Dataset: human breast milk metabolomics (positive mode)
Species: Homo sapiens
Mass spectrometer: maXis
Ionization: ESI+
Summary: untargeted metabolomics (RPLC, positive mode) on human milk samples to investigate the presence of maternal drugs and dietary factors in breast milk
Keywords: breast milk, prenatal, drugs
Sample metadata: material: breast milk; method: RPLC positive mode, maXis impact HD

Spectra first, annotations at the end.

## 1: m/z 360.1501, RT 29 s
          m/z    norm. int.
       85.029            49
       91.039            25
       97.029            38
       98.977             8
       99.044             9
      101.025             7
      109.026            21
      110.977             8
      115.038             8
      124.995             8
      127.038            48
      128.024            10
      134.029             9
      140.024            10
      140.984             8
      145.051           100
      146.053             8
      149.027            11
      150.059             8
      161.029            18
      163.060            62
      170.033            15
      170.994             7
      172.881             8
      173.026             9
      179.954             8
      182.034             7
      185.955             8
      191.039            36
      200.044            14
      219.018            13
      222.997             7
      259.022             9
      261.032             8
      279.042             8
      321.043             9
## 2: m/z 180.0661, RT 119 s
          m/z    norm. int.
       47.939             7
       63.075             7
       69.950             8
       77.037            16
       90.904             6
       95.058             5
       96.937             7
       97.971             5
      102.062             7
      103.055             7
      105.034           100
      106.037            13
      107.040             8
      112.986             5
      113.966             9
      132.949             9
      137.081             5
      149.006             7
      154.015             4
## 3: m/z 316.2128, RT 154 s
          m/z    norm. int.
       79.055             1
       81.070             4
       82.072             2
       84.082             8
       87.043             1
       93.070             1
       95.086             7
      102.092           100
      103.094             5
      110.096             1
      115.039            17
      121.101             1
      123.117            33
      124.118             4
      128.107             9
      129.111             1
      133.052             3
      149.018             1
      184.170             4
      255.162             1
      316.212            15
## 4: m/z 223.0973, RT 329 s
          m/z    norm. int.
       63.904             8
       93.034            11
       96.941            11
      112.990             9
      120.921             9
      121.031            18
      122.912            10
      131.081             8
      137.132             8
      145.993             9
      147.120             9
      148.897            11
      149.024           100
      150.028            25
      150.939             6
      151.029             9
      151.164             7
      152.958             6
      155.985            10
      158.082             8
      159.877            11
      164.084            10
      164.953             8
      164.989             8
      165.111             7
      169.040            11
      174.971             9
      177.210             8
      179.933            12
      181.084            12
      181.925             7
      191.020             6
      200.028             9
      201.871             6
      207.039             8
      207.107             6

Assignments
1 (360.1501): Likely formula C12H22O11 ([M+NH4]+, ion C12H26NO11+). Class: Organooxygen compounds. Estimated probability 0.90.
Assigned peaks: 85.029 = C4H5O2+ | 91.039 = C3H7O3+ | 97.029 = C5H5O2+ | 99.044 = C5H7O2+ | 101.025 = C4H5O3+ | 115.038 = C5H7O3+ | 127.038 = C6H7O3+ | 145.051 = C6H9O4+ | 163.060 = C6H11O5+
2 (180.0661): Composition C9H10NO3+; not identified further. Estimated probability 0.99.
Assigned peaks: 77.037 = C6H5+ | 103.055 = C8H7+ | 105.034 = C7H5O+
3 (316.2128): Likely formula C16H29NO5 ([M+H]+, ion C16H30NO5+). Class: Fatty Acyls.
Assigned peaks: 84.082 = C5H10N+ | 95.086 = C7H11+ | 102.092 = C5H12NO+ | 115.039 = C5H7O3+ | 123.117 = C9H15+ | 128.107 = C7H14NO+ | 184.170 = C11H22NO+ | 316.212 = C16H30NO5+ (precursor)
Chance of each structure for C16H29NO5 [M+H]+: 0.11 COC(=O)CCC(=O)OCCN1C(C)(C)CC(O)CC1(C)C | 0.03 CC1(C)CC(OC(=O)CCCC(=O)O)CC(C)(C)N1CCO (in silico) | 0.03 COC(=O)CCC(=O)OC1CC(C)(C)N(CCO)C(C)(C)C1 (in silico) | 0.83 other
4 (223.0973): Composition C12H15O4+; not identified further. Class: Benzene and substituted derivatives. Estimated probability 0.99.
Assigned peaks: 93.034 = C6H5O+ | 149.024 = C8H5O3+
Chance of each structure for C12H14O4 [M+H]+: 0.23 Diethyl phthalate, CCOC(=O)c1ccccc1C(=O)OCC | 0.11 Monobutyl phthalate, CCCCOC(=O)c1ccccc1C(=O)O | 0.66 other
